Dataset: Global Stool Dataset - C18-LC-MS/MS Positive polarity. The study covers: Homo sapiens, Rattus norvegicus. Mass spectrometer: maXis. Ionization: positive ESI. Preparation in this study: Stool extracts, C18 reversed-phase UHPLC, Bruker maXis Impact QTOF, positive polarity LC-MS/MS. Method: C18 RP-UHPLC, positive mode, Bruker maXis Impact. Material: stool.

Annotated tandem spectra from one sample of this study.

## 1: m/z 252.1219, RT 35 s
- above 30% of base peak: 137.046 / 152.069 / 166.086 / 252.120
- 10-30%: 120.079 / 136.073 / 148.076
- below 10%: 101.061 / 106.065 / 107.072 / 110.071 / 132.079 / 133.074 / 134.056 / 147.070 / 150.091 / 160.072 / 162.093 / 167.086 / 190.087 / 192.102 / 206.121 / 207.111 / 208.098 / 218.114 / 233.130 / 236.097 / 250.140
Composition C13H18NO4+; not identified further. Confidence 0.94.
Peak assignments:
- 106.065 C7H8N+ loss of C6H10O4
- 132.079 C9H10N+ loss of C4H8O4
- 148.076 C9H10NO+ loss of C4H8O3
- 150.091 C9H12NO+ loss of C4H6O3
- 152.069 C8H10NO2+ loss of C5H8O2
- 166.086 C9H12NO2+ loss of C4H6O2
- 190.087 C11H12NO2+ loss of C2H6O2
- 192.102 C11H14NO2+ loss of C2H4O2
- 208.098 C11H14NO3+ loss of C2H4O
- 252.120 C13H18NO4+ precursor

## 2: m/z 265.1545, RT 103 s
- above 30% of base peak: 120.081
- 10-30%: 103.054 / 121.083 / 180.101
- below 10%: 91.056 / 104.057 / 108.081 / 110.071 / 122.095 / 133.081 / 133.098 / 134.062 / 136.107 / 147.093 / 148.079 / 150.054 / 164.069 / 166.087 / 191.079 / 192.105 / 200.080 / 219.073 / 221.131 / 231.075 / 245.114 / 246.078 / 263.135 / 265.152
Likely formula C14H20N2O3 ([M+H]+, ion C14H21N2O3+). Confidence 0.95.
Peak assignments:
- 103.054 C8H7+ loss of C6H14N2O3
- 120.081 C8H10N+ loss of C6H11NO3
- 166.087 C9H12NO2+ loss of C5H9NO
- 180.101 C10H14NO2+ loss of C4H7NO
- 265.152 C14H21N2O3+ precursor
Candidates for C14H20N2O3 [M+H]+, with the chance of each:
- 2-(butylcarbamoylamino)-3-phenylpropanoic acid, CCCCNC(=O)NC(Cc1ccccc1)C(=O)O, p=19%
- 2-(butan-2-ylcarbamoylamino)-3-phenylpropanoic acid, CCC(C)NC(=O)NC(Cc1ccccc1)C(=O)O, p=4%
- none of these, p=77%

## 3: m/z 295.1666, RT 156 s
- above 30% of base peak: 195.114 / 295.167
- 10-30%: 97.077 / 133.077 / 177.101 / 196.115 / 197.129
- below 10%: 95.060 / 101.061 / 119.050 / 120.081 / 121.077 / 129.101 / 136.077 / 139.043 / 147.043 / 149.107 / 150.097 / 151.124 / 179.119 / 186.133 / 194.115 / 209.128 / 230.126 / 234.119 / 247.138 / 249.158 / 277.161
Composition C15H23N2O4+; not identified further. Confidence 0.99.
Peak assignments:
- 95.060 C5H7N2+
- 97.077 C5H9N2+ loss of C10H14O4
- 101.061 C5H9O2+ loss of C10H14N2O2
- 120.081 C8H10N+ loss of C7H13NO4
- 121.077 C7H9N2+ loss of C8H14O4
- 129.101 C6H13N2O+ loss of C9H10O3
- 133.077 C8H9N2+ loss of C7H14O4
- 149.107 C9H13N2+ loss of C6H10O4
- 177.101 C10H13N2O+ loss of C5H10O3
- 195.114 C10H15N2O2+ loss of C5H8O2
- 197.129 C10H17N2O2+ loss of C5H6O2
- 295.167 C15H23N2O4+ precursor

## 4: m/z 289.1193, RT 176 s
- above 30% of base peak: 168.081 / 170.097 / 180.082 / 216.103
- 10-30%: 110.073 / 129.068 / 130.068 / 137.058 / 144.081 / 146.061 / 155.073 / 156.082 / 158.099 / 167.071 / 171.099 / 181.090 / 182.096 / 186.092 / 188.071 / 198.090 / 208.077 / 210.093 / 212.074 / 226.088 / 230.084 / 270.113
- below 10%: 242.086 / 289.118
Likely formula C15H16N2O4 ([M+H]+, ion C15H17N2O4+). Confidence 0.94.
Peak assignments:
- 137.058 C8H9O2+ loss of C7H8N2O2
- 144.081 C10H10N+ loss of C5H7NO4
- 146.061 C9H8NO+ loss of C6H9NO3
- 156.082 C11H10N+ loss of C4H7NO4
- 167.071 C9H11O3+ loss of C6H6N2O
- 168.081 C12H10N+ loss of C3H7NO4
- 170.097 C12H12N+ loss of C3H5NO4
- 182.096 C13H12N+ loss of C2H5NO4
- 186.092 C12H12NO+ loss of C3H5NO3
- 188.071 C11H10NO2+ loss of C4H7NO2
- 198.090 C13H12NO+ loss of C2H5NO3
- 216.103 C13H14NO2+ loss of C2H3NO2
- 289.118 C15H17N2O4+ precursor
Candidates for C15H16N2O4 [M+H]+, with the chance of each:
- O=C(O)CCC1NC(C(=O)O)Cc2c1[nH]c1ccccc21, p=49%
- O=C(O)CCC1(C(=O)O)NCCc2c1[nH]c1ccccc21, p=9%
- none of these, p=42%

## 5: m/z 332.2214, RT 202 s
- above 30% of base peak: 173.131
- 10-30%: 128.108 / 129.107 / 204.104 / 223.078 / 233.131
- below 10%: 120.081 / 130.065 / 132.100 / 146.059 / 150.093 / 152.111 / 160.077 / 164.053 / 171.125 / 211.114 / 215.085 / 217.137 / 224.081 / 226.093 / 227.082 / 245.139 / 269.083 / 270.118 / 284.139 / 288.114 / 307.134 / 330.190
Composition C20H30NO3+; not identified further. Confidence 0.91.
Peak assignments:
- 120.081 C8H10N+
- 130.065 C9H8N+
- 146.059 C9H8NO+ loss of C11H22O2
- 173.131 C13H17+ loss of C7H13NO3
- 233.131 C18H17+ loss of C2H13NO3

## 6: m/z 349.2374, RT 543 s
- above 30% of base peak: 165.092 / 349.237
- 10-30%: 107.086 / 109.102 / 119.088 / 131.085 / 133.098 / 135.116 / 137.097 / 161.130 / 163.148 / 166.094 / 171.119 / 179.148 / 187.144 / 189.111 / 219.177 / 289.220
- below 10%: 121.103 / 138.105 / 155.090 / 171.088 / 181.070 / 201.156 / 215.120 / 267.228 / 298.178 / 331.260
Composition C21H33O4+; not identified further. Confidence 0.99.
Peak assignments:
- 107.086 C8H11+
- 109.102 C8H13+
- 131.085 C10H11+
- 135.116 C10H15+
- 163.148 C12H19+ loss of C9H14O4
- 165.092 C10H13O2+ loss of C11H20O2
- 189.111 C9H17O4+ loss of C12H16
- 349.237 C21H33O4+ precursor

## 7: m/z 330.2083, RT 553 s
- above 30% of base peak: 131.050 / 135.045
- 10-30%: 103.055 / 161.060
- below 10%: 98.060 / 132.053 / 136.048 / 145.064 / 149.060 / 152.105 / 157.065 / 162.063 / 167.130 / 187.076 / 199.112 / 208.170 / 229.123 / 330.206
Composition C20H28NO3+; not identified further. Likely class: Benzodioxoles. Confidence 1.00.
Peak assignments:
- 103.055 C8H7+
- 131.050 C9H7O+ loss of C11H21NO2
- 135.045 C8H7O2+ loss of C12H21NO
- 149.060 C9H9O2+ loss of C11H19NO
- 161.060 C10H9O2+ loss of C10H19NO
- 229.123 C15H17O2+ loss of C5H11NO
- 330.206 C20H28NO3+ precursor

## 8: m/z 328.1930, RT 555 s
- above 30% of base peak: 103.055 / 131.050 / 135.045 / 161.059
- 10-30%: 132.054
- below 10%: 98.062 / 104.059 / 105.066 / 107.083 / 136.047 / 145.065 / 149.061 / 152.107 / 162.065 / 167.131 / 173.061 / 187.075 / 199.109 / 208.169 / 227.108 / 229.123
Composition C20H26NO3+; not identified further. Likely class: Benzodioxoles. Confidence 1.00.
Peak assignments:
- 103.055 C8H7+
- 131.050 C9H7O+ loss of C11H19NO2
- 135.045 C8H7O2+ loss of C12H19NO
- 149.061 C9H9O2+ loss of C11H17NO
- 152.107 C9H14NO+ loss of C11H12O2
- 161.059 C10H9O2+ loss of C10H17NO
- 229.123 C15H17O2+ loss of C5H9NO

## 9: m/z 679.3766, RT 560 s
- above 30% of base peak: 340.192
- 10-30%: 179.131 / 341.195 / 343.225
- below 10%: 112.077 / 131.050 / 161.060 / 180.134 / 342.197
Composition C42H51N2O6+; not identified further. Likely class: Benzodioxoles. Confidence 0.97.
Peak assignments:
- 131.050 C9H7O+
- 161.060 C10H9O2+
- 343.225 C22H31O3+

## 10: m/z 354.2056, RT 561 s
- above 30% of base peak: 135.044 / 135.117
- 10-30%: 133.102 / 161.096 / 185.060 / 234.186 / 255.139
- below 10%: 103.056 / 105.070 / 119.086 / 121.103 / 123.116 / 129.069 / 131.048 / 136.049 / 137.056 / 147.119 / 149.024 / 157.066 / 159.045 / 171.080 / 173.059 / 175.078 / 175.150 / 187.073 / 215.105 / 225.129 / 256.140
Composition C22H28NO3+; not identified further. Confidence 0.96.
Peak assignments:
- 105.070 C8H9+
- 119.086 C9H11+
- 123.116 C9H15+
- 129.069 C10H9+
- 131.048 C9H7O+
- 133.102 C10H13+
- 135.044 C8H7O2+
- 135.117 C10H15+
- 149.024 C8H5O3+
- 161.096 C11H13O+ loss of C11H15NO2
- 171.080 C12H11O+ loss of C10H17NO2
- 173.059 C11H9O2+ loss of C11H19NO
- 185.060 C12H9O2+ loss of C10H19NO
- 215.105 C14H15O2+ loss of C8H13NO
- 225.129 C16H17O+ loss of C6H11NO2
- 234.186 C15H24NO+ loss of C7H4O2
- 255.139 C17H19O2+ loss of C5H9NO

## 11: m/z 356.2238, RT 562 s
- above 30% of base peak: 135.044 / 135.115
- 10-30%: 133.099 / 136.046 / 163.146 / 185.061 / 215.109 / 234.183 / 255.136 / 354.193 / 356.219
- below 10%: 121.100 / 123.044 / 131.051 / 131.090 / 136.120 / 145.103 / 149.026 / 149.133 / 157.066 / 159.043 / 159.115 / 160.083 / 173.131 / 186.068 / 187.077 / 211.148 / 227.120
Composition C22H30NO3+; not identified further. Confidence 1.00.
Peak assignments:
- 121.100 C9H13+
- 123.044 C7H7O2+
- 135.044 C8H7O2+
- 135.115 C10H15+
- 149.133 C11H17+
- 159.043 C10H7O2+ loss of C12H23NO
- 163.146 C12H19+ loss of C10H11NO3
- 173.131 C13H17+ loss of C9H13NO3
- 211.148 C16H19+ loss of C6H11NO3
- 255.136 C17H19O2+ loss of C5H11NO
- 356.219 C22H30NO3+ precursor

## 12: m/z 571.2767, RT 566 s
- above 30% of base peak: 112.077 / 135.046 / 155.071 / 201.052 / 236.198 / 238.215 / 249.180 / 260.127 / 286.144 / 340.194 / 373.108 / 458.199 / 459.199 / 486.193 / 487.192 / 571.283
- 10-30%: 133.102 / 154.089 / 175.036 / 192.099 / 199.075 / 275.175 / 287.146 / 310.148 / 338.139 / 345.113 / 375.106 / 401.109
Composition C34H39N2O6+; not identified further. Confidence 0.99.
Peak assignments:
- 112.077 C6H10NO+
- 133.102 C10H13+
- 155.071 C8H11O3+
- 199.075 C13H11O2+
- 201.052 C7H9N2O5+
- 236.198 C15H26NO+
- 238.215 C15H28NO+
- 249.180 C11H25N2O4+
- 260.127 C15H18NO3+
- 275.175 C16H23N2O2+
- 286.144 C17H20NO3+
- 338.139 C20H20NO4+
- 345.113 C22H17O4+
- 373.108 C23H17O5+ loss of C11H22N2O
- 401.109 C23H17N2O5+ loss of C11H22O
- 571.283 C34H39N2O6+ precursor

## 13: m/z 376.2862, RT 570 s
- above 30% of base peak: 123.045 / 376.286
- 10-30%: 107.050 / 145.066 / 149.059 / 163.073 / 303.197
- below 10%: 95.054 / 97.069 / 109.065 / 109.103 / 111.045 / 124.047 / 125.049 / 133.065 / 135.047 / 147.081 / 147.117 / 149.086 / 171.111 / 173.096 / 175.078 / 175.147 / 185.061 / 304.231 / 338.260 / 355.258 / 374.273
Composition C23H38NO3+; not identified further. Confidence 0.99.
Peak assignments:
- 107.050 C7H7O+
- 109.065 C7H9O+
- 123.045 C7H7O2+
- 133.065 C9H9O+
- 145.066 C10H9O+
- 147.081 C10H11O+
- 147.117 C11H15+
- 149.059 C9H9O2+
- 175.147 C13H19+
- 303.197 C19H27O3+ loss of C4H11N
- 376.286 C23H38NO3+ precursor

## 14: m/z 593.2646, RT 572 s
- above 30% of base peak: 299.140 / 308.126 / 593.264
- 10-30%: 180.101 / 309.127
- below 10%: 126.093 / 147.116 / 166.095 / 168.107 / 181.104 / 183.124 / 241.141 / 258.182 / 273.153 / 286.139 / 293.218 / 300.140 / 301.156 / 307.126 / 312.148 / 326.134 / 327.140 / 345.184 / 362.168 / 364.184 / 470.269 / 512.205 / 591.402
Composition C34H38N2NaO6+; not identified further. This ion alone may not settle the call. Confidence 0.92.
Peak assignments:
- 147.116 C11H15+
- 180.101 C10H14NO2+
- 258.182 C15H25NNaO+
- 286.139 C15H21NNaO3+
- 326.134 C17H21NNaO4+
- 327.140 C23H19O2+
- 593.264 C34H38N2NaO6+ precursor

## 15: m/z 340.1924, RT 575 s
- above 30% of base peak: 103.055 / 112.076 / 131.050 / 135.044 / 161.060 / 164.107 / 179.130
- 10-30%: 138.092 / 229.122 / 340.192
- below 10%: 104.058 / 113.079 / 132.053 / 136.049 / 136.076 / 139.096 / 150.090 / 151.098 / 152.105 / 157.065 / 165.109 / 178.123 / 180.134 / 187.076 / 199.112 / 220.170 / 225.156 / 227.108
Composition C21H26NO3+; not identified further. Confidence 1.00.
Peak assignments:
- 103.055 C8H7+
- 112.076 C6H10NO+
- 131.050 C9H7O+
- 135.044 C8H7O2+
- 136.076 C8H10NO+
- 138.092 C8H12NO+
- 150.090 C9H12NO+ loss of C12H14O2
- 152.105 C9H14NO+ loss of C12H12O2
- 157.065 C11H9O+ loss of C10H17NO2
- 161.060 C10H9O2+ loss of C11H17NO
- 164.107 C10H14NO+ loss of C11H12O2
- 178.123 C11H16NO+ loss of C10H10O2
- 187.076 C12H11O2+ loss of C9H15NO
- 199.112 C14H15O+ loss of C7H11NO2
- 229.122 C15H17O2+ loss of C6H9NO
- 340.192 C21H26NO3+ precursor

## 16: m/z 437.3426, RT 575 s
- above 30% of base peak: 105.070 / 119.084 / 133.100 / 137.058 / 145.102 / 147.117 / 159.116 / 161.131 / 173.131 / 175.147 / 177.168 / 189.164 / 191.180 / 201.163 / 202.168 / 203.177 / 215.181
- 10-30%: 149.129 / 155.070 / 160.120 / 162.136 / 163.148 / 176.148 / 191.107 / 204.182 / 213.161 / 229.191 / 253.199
Composition C30H45O2+; not identified further. Confidence 1.00.
Peak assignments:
- 105.070 C8H9+
- 119.084 C9H11+
- 133.100 C10H13+
- 145.102 C11H13+
- 147.117 C11H15+
- 159.116 C12H15+
- 161.131 C12H17+
- 163.148 C12H19+
- 173.131 C13H17+
- 175.147 C13H19+
- 189.164 C14H21+
- 191.107 C12H15O2+
- 191.180 C14H23+
- 201.163 C15H21+
- 215.181 C16H23+

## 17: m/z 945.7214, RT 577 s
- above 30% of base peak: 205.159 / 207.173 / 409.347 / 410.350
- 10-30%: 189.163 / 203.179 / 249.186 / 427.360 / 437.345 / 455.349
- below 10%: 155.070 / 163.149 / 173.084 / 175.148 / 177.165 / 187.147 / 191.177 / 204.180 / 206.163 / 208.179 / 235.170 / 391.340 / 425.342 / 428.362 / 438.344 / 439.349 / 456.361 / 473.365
Composition C60H97O8+; not identified further. Likely class: Prenol lipids. Confidence 0.97.
Peak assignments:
- 155.070 C8H11O3+
- 175.148 C13H19+
- 177.165 C13H21+
- 187.147 C14H19+
- 189.163 C14H21+
- 203.179 C15H23+
- 205.159 C14H21O+
- 207.173 C14H23O+
- 235.170 C15H23O2+
- 249.186 C16H25O2+
- 391.340 C22H47O5+
- 409.347 C29H45O+
- 437.345 C23H49O7+
- 455.349 C30H47O3+
- 473.365 C30H49O4+
Candidates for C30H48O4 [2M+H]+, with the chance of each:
- Maslinic acid, CC1(C)CCC2(C(=O)O)CCC3(C)C(=CCC4C5(C)CC(O)C(O)C(C)(C)C5CCC43C)C2C1, p=30%
- Corosolic acid, CC1CCC2(C(=O)O)CCC3(C)C(=CCC4C5(C)CC(O)C(O)C(C)(C)C5CCC43C)C2C1C, p=24%
- none of these, p=46%

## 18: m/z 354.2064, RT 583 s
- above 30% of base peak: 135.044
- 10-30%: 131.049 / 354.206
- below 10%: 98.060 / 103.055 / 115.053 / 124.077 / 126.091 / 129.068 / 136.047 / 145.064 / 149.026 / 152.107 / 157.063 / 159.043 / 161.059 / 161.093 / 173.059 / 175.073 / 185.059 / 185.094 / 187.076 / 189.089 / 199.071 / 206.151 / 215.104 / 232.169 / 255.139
Composition C22H28NO3+; not identified further. Confidence 1.00.
Peak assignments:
- 98.060 C5H8NO+
- 103.055 C8H7+
- 124.077 C7H10NO+
- 131.049 C9H7O+
- 135.044 C8H7O2+
- 145.064 C10H9O+
- 152.107 C9H14NO+
- 157.063 C11H9O+ loss of C11H19NO2
- 161.059 C10H9O2+ loss of C12H19NO
- 173.059 C11H9O2+ loss of C11H19NO
- 187.076 C12H11O2+ loss of C10H17NO
- 255.139 C17H19O2+ loss of C5H9NO
- 354.206 C22H28NO3+ precursor

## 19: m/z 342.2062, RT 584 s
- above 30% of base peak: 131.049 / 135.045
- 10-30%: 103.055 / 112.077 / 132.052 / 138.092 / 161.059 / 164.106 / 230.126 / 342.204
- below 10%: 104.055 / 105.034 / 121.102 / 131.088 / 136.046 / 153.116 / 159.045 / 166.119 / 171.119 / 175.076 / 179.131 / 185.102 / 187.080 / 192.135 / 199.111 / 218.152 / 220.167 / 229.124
Composition C21H28NO3+; not identified further. Confidence 1.00.
Peak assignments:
- 103.055 C8H7+
- 105.034 C7H5O+
- 121.102 C9H13+
- 131.049 C9H7O+
- 135.045 C8H7O2+
- 138.092 C8H12NO+
- 159.045 C10H7O2+ loss of C11H21NO
- 161.059 C10H9O2+ loss of C11H19NO
- 164.106 C10H14NO+ loss of C11H14O2
- 175.076 C11H11O2+ loss of C10H17NO
- 199.111 C14H15O+ loss of C7H13NO2
- 218.152 C14H20NO+ loss of C7H8O2
- 229.124 C15H17O2+ loss of C6H11NO
- 342.204 C21H28NO3+ precursor

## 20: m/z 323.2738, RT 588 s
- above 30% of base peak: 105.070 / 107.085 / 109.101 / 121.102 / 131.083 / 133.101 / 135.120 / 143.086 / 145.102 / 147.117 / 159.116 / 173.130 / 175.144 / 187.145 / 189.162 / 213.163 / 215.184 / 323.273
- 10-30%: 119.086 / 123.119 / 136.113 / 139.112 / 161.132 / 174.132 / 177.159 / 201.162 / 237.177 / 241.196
Composition C24H35+; not identified further. This ion alone may not settle the call. Confidence 0.91.
Peak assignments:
- 105.070 C8H9+
- 107.085 C8H11+
- 109.101 C8H13+
- 119.086 C9H11+
- 121.102 C9H13+
- 133.101 C10H13+ loss of C14H22
- 143.086 C11H11+ loss of C13H24
- 145.102 C11H13+ loss of C13H22
- 147.117 C11H15+ loss of C13H20
- 159.116 C12H15+ loss of C12H20
- 161.132 C12H17+ loss of C12H18
- 189.162 C14H21+ loss of C10H14
- 201.162 C15H21+ loss of C9H14
- 213.163 C16H21+ loss of C8H14
- 241.196 C18H25+ loss of C6H10
- 323.273 C24H35+ precursor

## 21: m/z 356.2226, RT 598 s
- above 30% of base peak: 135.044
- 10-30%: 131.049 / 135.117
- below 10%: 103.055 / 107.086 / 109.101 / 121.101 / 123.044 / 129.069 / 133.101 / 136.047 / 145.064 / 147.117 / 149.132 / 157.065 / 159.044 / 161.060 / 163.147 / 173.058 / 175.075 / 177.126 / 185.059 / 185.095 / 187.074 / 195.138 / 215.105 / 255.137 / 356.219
Composition C22H30NO3+; not identified further. Likely class: Benzodioxoles. Confidence 1.00.
Peak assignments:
- 103.055 C8H7+
- 107.086 C8H11+
- 109.101 C8H13+
- 121.101 C9H13+
- 131.049 C9H7O+
- 133.101 C10H13+
- 135.044 C8H7O2+
- 135.117 C10H15+
- 145.064 C10H9O+
- 149.132 C11H17+
- 161.060 C10H9O2+ loss of C12H21NO
- 173.058 C11H9O2+ loss of C11H21NO
- 356.219 C22H30NO3+ precursor

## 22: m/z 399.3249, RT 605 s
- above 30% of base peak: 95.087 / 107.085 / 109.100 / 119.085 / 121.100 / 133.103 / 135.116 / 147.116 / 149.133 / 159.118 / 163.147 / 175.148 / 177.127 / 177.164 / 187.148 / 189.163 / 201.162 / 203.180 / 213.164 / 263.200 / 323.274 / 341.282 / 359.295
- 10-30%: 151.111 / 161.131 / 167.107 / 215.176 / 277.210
Composition C27H43O2+; not identified further. Likely class: Steroids and steroid derivatives. Confidence 1.00.
Peak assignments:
- 107.085 C8H11+
- 109.100 C8H13+
- 119.085 C9H11+
- 121.100 C9H13+
- 135.116 C10H15+
- 147.116 C11H15+
- 149.133 C11H17+
- 151.111 C10H15O+
- 163.147 C12H19+
- 167.107 C10H15O2+
- 175.148 C13H19+
- 177.127 C12H17O+
- 177.164 C13H21+
- 187.148 C14H19+
- 189.163 C14H21+
- 201.162 C15H21+ loss of C12H22O2
- 203.180 C15H23+ loss of C12H20O2
- 213.164 C16H21+ loss of C11H22O2
- 263.200 C17H27O2+ loss of C10H16
- 323.274 C24H35+ loss of C3H8O2
- 341.282 C24H37O+ loss of C3H6O
- 359.295 C24H39O2+ loss of C3H4
